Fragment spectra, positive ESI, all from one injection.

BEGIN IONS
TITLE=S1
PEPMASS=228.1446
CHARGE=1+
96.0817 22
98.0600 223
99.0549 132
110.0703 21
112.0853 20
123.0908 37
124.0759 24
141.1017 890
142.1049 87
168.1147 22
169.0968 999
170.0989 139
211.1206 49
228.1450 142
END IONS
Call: Ion C9H18N5O2+, likely [M+H]+ of C9H17N5O2; structure open. Confidence 0.99. It comes off at 63 s.
Assigned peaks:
  228.1450: precursor
  169.0968: C8H13N2O2+ loss of CH5N3
  141.1017: C7H13N2O+ loss of C2H5N3O
  99.0549: C4H7N2O+
  98.0600: C5H8NO+
Ranked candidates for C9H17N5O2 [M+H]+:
  CC1NC(=O)C(CCCNC(=N)N)NC1=O (in silico), p=0.15
  other, p=0.85

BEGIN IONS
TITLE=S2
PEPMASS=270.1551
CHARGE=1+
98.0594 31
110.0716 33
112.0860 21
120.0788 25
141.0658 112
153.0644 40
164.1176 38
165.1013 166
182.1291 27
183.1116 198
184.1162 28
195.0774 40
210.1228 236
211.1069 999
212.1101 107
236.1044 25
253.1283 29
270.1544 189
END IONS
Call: Ion C11H20N5O3+, likely [M+H]+ of C11H19N5O3; structure open. Confidence 0.95. It comes off at 64 s.
Assigned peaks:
  270.1544: precursor
  211.1069: C10H15N2O3+ loss of CH5N3
  210.1228: C10H16N3O2+ loss of CH4N2O
  183.1116: C9H15N2O2+ loss of C2H5N3O
  165.1013: C9H13N2O+
  141.0658: C6H9N2O2+
Ranked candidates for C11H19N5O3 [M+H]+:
  N=C(N)NCCCC1NC(=O)C2CC(O)CN2C1=O (in silico), p=0.15
  NC(N)=NCCCC1NC2CCC(C(=O)O)N2C1=O (in silico), p=0.03
  other, p=0.82

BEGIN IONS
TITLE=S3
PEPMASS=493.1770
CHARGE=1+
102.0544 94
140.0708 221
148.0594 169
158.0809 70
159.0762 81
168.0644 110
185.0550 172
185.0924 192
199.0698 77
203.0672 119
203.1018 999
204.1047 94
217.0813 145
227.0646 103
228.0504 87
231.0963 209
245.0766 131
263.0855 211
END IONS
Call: Ion C18H29N4O12+, likely [M+H]+ of C18H28N4O12; structure open. Likely class: Polypeptides. Confidence 0.91. It comes off at 83 s.
Assigned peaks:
  263.0855: C9H15N2O7+
  245.0766: C9H13N2O6+
  231.0963: C9H15N2O5+
  228.0504: C9H10NO6+
  227.0646: C9H11N2O5+
  217.0813: C8H13N2O5+
  203.1018: C8H15N2O4+
  203.0672: C10H9N3O2+•
  199.0698: C8H11N2O4+
  185.0924: C8H13N2O3+
  185.0550: C7H9N2O4+
  168.0644: C8H10NO3+
  159.0762: C6H11N2O3+
  158.0809: C7H12NO3+
  148.0594: C5H10NO4+
  140.0708: C7H10NO2+
  102.0544: C4H8NO2+
Ranked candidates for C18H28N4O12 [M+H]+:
  CC(O)C(N)C(=O)NC(CCC(=O)O)C(=O)NC(CC(=O)O)C(=O)NC(CCC(=O)O)C(=O)O (in silico), p=0.12
  other, p=0.88

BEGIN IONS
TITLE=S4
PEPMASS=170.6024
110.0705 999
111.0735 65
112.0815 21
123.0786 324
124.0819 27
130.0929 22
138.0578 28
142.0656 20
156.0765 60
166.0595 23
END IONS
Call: No annotation. It comes off at 96 s.

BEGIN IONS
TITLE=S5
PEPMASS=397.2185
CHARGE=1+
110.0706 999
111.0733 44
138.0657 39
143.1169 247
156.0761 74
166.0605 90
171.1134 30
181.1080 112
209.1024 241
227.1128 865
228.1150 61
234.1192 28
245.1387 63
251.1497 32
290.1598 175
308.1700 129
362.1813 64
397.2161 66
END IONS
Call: Ion C17H29N6O5+, likely [M+H]+ of C17H28N6O5; structure open. Confidence 0.98. It comes off at 102 s.
Assigned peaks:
  397.2161: precursor
  362.1813: C17H24N5O4+ loss of H2O + NH3
  308.1700: C14H22N5O3+ loss of C3H7NO2
  290.1598: C14H20N5O2+
  227.1128: C9H15N4O3+
  209.1024: C9H13N4O2+
  181.1080: C8H13N4O+
  166.0605: C7H8N3O2+
  156.0761: C6H10N3O2+
  143.1169: C7H15N2O+
  110.0706: C5H8N3+
Ranked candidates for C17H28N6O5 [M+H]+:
  CC(C)CC(NC(=O)CN)C(=O)NC(Cc1cnc[nH]1)C(=O)NC(C)C(=O)O (in silico), p=0.12
  CCC(C)C(NC(=O)CN)C(=O)NC(Cc1cnc[nH]1)C(=O)NC(C)C(=O)O (in silico), p=0.10
  other, p=0.78

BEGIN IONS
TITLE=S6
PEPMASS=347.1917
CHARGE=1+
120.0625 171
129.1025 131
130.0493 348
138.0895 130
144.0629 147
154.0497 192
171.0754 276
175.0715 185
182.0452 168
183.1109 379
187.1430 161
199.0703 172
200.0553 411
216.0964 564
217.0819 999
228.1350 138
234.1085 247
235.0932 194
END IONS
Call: Ion C14H27N4O6+, likely [M+H]+ of C14H26N4O6; structure open. Likely class: Polypeptides. Confidence 0.98. It comes off at 108 s.
Assigned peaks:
  235.0932: C11H13N3O3+•
  217.0819: C8H13N2O5+
  216.0964: C8H14N3O4+
  200.0553: C8H10NO5+
  199.0703: C8H11N2O4+
  187.1430: C9H19N2O2+
  183.1109: C9H15N2O2+
  175.0715: C6H11N2O4+
  171.0754: C7H11N2O3+
  154.0497: C7H8NO3+
  138.0895: C6H10N4+•
  130.0493: C5H8NO3+
  129.1025: C6H13N2O+
Ranked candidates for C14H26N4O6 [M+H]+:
  Ile-Asn-Thr, CCC(C)C(N)C(=O)NC(CC(N)=O)C(=O)NC(C(=O)O)C(C)O, p=0.10
  Leu-Asn-Thr, CC(C)CC(N)C(=O)NC(CC(N)=O)C(=O)NC(C(=O)O)C(C)O, p=0.08
  other, p=0.82

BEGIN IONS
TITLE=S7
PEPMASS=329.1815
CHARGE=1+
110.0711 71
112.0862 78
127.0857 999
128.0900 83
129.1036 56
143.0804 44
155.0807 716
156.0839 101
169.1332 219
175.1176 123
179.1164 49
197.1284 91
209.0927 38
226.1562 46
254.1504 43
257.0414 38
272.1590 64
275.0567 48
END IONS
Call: Ion C14H25N4O5+, likely [M+H]+ of C14H24N4O5; structure open. Confidence 0.93. It comes off at 109 s.
Assigned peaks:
  272.1590: C12H22N3O4+ loss of C2H3NO
  197.1284: C10H17N2O2+
  179.1164: C10H15N2O+
  175.1176: C6H15N4O2+
  169.1332: C9H17N2O+
  155.0807: C7H11N2O2+
  143.0804: C6H11N2O2+
  127.0857: C6H11N2O+
  112.0862: C5H10N3+
  110.0711: C5H8N3+
Ranked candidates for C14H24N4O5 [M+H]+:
  CC(C)C(NC(=O)C1CCCN1C(=O)CN)C(=O)NCC(=O)O (in silico), p=0.17
  other, p=0.83

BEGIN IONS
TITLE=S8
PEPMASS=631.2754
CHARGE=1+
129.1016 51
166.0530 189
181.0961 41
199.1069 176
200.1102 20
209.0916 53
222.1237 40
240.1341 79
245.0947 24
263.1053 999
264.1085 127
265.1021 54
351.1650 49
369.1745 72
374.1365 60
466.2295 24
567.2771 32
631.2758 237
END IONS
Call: Ion C26H43N6O10S+, likely [M+H]+ of C26H42N6O10S; structure open. Likely class: Polypeptides. Confidence 0.93. It comes off at 111 s.
Assigned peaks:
  631.2758: precursor
  240.1341: C11H18N3O3+
  222.1237: C11H16N3O2+
  209.0916: C10H13N2O3+
  199.1069: C9H15N2O3+
  181.0961: C9H13N2O2+
  166.0530: C5H12NO3S+
  129.1016: C6H13N2O+
Ranked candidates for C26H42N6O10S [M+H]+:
  CS(=O)CCC(NC(=O)C1CCCN1C(=O)C(CCC(=O)O)NC(=O)C(CCCCN)NC(=O)C1CCC(=O)N1)C(=O)O (in silico), p=0.23
  other, p=0.77

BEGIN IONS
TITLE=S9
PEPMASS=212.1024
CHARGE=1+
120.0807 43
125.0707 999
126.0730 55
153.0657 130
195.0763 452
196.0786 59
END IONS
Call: Ion C9H14N3O3+, likely [M+H]+ of C9H13N3O3; structure open. Confidence 0.92. It comes off at 116 s.
Assigned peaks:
  195.0763: C9H11N2O3+ loss of NH3
  153.0657: C7H9N2O2+ loss of C2H5NO
  125.0707: C6H9N2O+ loss of C3H5NO2
  120.0807: C8H10N+ loss of CH4N2O3
Ranked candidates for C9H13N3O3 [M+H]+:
  NC(=O)CC1NC(=O)C2CCCN2C1=O (in silico), p=0.06
  2-amino-3-(4,6-dimethyl-2-oxopyrimidin-1-yl)propanoic acid, Cc1cc(C)n(CC(N)C(=O)O)c(=O)n1, p=0.04
  other, p=0.90

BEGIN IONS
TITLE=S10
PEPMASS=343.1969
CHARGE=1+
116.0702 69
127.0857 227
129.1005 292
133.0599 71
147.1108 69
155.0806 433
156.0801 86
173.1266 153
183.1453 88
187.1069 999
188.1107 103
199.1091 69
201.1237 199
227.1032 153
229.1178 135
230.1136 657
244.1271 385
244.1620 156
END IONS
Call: Ion C15H27N4O5+, likely [M+H]+ of C15H26N4O5; structure open. Confidence 0.96. It comes off at 126 s.
Assigned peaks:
  244.1271: C10H18N3O4+ loss of C5H9NO
  229.1178: C10H17N2O4+
  227.1032: C13H13N3O+•
  201.1237: C9H17N2O3+
  187.1069: C8H15N2O3+
  173.1266: C8H17N2O2+
  156.0801: C11H10N+
  155.0806: C7H11N2O2+
  133.0599: C4H9N2O3+
  127.0857: C6H11N2O+
  116.0702: C5H10NO2+
Ranked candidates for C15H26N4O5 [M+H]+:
  CC(NC(=O)C1CCCN1C(=O)CNC(=O)C(N)C(C)C)C(=O)O (in silico), p=0.12
  other, p=0.88

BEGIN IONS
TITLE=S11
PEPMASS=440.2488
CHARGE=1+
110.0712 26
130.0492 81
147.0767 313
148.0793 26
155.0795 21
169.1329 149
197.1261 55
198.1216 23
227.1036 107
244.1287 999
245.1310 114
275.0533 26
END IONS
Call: Ion C20H34N5O6+, likely [M+H]+ of C20H33N5O6; structure open. Confidence 0.98. It comes off at 133 s.
Assigned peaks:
  244.1287: C10H18N3O4+
  227.1036: C13H13N3O+•
  169.1329: C9H17N2O+
  147.0767: C5H11N2O3+
  130.0492: C5H8NO3+
Ranked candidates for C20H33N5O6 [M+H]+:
  CC(C)C(NC(=O)C1CCCN1)C(=O)N1CCCC1C(=O)NC(CCC(N)=O)C(=O)O (in silico), p=0.24
  other, p=0.76

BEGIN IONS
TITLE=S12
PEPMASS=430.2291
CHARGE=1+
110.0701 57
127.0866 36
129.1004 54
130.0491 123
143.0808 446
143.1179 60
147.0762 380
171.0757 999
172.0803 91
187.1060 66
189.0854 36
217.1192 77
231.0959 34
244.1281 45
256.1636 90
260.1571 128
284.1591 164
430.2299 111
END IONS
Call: Ion C18H32N5O7+, likely [M+H]+ of C18H31N5O7; structure open. Confidence 0.97. It comes off at 147 s.
Assigned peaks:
  430.2299: precursor
  284.1591: C13H22N3O4+
  256.1636: C12H22N3O3+
  244.1281: C10H18N3O4+
  187.1060: C8H15N2O3+
  171.0757: C7H11N2O3+
  147.0762: C5H11N2O3+
  143.1179: C7H15N2O+
  143.0808: C6H11N2O2+
  130.0491: C5H8NO3+
  110.0701: C5H8N3+

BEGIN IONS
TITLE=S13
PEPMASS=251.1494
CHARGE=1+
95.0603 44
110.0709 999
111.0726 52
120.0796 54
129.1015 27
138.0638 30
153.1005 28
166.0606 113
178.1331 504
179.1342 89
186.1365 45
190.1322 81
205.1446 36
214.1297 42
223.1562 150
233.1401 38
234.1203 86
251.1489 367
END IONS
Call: The ion is C12H19N4O2+. Confidence 1.00. It comes off at 149 s.
Assigned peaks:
  251.1489: precursor
  190.1322: C11H16N3+ loss of CH3NO2
  178.1331: C10H16N3+ loss of C2H3NO2
  166.0606: C7H8N3O2+ loss of C5H11N
  120.0796: C8H10N+
  110.0709: C5H8N3+
  95.0603: C5H7N2+

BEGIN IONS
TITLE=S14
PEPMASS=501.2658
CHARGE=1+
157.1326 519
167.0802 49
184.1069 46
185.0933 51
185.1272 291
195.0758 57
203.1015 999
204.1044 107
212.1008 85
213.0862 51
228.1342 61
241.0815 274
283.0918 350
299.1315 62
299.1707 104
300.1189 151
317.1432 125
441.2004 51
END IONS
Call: Ion C21H37N6O8+, likely [M+H]+ of C21H36N6O8; structure open. Likely class: Polypeptides. Confidence 0.99. It comes off at 152 s.
Assigned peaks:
  317.1432: C12H21N4O6+
  299.1707: C13H23N4O4+
  283.0918: C12H15N2O6+
  228.1342: C10H18N3O3+
  203.1015: C8H15N2O4+
  195.0758: C9H11N2O3+
  185.1272: C9H17N2O2+
  184.1069: C8H14N3O2+
  167.0802: C8H11N2O2+
  157.1326: C8H17N2O+
Ranked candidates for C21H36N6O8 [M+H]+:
  CC(C)CC(NC(=O)C(C)N)C(=O)NC(CC(N)=O)C(=O)N1CCCC1C(=O)NC(CO)C(=O)O (in silico), p=0.07
  CCC(C)C(NC(=O)C(C)N)C(=O)NC(CC(N)=O)C(=O)N1CCCC1C(=O)NC(CO)C(=O)O (in silico), p=0.04
  other, p=0.89

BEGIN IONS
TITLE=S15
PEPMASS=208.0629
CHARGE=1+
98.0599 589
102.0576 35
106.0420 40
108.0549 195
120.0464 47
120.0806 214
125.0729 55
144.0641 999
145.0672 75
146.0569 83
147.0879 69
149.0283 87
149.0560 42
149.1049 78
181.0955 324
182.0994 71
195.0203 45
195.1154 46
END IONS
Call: Ion C7H14NO4S+, likely [M+H]+ of C7H13NO4S; structure open. Confidence 0.96. It comes off at 155 s.
Assigned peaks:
  144.0641: C6H10NO3+ loss of CH4OS
  120.0464: C4H10NOS+ loss of C3H4O3
  98.0599: C5H8NO+
Ranked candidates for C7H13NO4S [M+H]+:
  N-Acetylmethionine sulfoxide, CC(=O)NC(CCS(C)=O)C(=O)O, p=0.40
  other, p=0.60

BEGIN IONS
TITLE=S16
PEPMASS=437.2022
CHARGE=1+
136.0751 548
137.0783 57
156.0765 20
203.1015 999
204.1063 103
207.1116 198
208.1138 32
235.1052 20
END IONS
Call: Ion C20H29N4O7+, likely [M+H]+ of C20H28N4O7; structure open. Confidence 0.95. It comes off at 160 s.
Assigned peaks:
  207.1116: C11H15N2O2+
  203.1015: C8H15N2O4+
  136.0751: C8H10NO+
Ranked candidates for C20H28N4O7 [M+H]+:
  CC(N)C(=O)NC(Cc1ccc(O)cc1)C(=O)N1CCCC1C(=O)NC(CO)C(=O)O (in silico), p=0.21
  other, p=0.79

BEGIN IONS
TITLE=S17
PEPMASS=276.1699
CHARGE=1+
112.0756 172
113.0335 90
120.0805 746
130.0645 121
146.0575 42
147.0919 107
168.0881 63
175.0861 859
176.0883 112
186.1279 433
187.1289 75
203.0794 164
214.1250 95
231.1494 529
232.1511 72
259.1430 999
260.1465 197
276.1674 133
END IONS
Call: The ion is C15H22N3O2+. Confidence 1.00. It comes off at 163 s.
Assigned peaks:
  276.1674: precursor
  259.1430: C15H19N2O2+ loss of NH3
  231.1494: C14H19N2O+ loss of CH3NO
  203.0794: C11H11N2O2+ loss of C4H11N
  186.1279: C13H16N+ loss of C2H6N2O2
  175.0861: C10H11N2O+
  147.0919: C9H11N2+
  130.0645: C9H8N+
  120.0805: C8H10N+
  113.0335: C4H5N2O2+
  112.0756: C6H10NO+
Ranked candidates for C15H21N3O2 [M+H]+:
  3-(4-aminobutyl)-6-benzylpiperazine-2,5-dione, NCCCCC1NC(=O)C(Cc2ccccc2)NC1=O, p=0.18
  CC(C)(N)CC1NC(=O)C(Cc2ccccc2)NC1=O (in silico), p=0.03
  other, p=0.79

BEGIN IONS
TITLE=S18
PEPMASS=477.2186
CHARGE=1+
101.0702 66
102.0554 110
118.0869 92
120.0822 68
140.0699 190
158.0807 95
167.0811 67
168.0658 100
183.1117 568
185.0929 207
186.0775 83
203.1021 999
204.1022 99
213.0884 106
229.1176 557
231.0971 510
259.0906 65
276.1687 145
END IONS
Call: Ion C19H33N4O10+, likely [M+H]+ of C19H32N4O10; structure open. Confidence 0.97. It comes off at 163 s.
Assigned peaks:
  276.1687: C15H22N3O2+
  259.0906: C10H15N2O6+
  231.0971: C9H15N2O5+
  229.1176: C10H17N2O4+
  213.0884: C12H11N3O+•
  204.1022: C12H14NO2+
  203.1021: C8H15N2O4+
  185.0929: C11H11N3+•
  183.1117: C9H15N2O2+
  168.0658: C8H10NO3+
  167.0811: C8H11N2O2+
  158.0807: C7H12NO3+
  140.0699: C7H10NO2+
  102.0554: C4H8NO2+
  101.0702: C4H9N2O+
Ranked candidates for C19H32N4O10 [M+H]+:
  CC(C)C(NC(=O)C(CCC(=O)O)NC(=O)C(CCC(=O)O)NC(=O)C(N)C(C)O)C(=O)O (in silico), p=0.14
  other, p=0.86

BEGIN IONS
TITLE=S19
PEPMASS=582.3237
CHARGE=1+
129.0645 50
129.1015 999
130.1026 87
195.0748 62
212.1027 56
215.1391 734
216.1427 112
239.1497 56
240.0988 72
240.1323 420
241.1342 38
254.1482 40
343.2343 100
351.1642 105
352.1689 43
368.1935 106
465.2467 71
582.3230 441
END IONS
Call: Ion C26H44N7O8+, likely [M+H]+ of C26H43N7O8; structure open. Confidence 0.96. It comes off at 179 s.
Assigned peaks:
  582.3230: precursor
  351.1642: C16H23N4O5+
  254.1482: C12H20N3O3+
  240.1323: C11H18N3O3+
  240.0988: C11H10N7+
  239.1497: C11H19N4O2+
  215.1391: C10H19N2O3+
  212.1027: C9H14N3O3+
  195.0748: C9H11N2O3+
  129.1015: C6H13N2O+
  129.0645: C5H9N2O2+

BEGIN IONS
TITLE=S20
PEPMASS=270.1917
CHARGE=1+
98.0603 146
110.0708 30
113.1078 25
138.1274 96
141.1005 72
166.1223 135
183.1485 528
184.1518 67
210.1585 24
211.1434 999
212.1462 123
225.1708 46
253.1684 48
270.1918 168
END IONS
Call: The ion is C12H24N5O2+. Confidence 1.00. It comes off at 182 s.
Assigned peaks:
  270.1918: precursor
  225.1708: C11H21N4O+ loss of CH3NO
  211.1434: C11H19N2O2+ loss of CH5N3
  183.1485: C10H19N2O+ loss of C2H5N3O
  166.1223: C10H16NO+
  138.1274: C9H16N+
  98.0603: C5H8NO+

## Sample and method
Organism or sample type: Cutibacterium acnes
MS platform: maXis
Sample: treatment: monoculture; method: C18 reversed phase, ESI positive, maXis Q-TOF; medium: BHI liquid medium; strain: KPA171202; setting: anaerobic culture; material: culture supernatant XAD16 extract
Title: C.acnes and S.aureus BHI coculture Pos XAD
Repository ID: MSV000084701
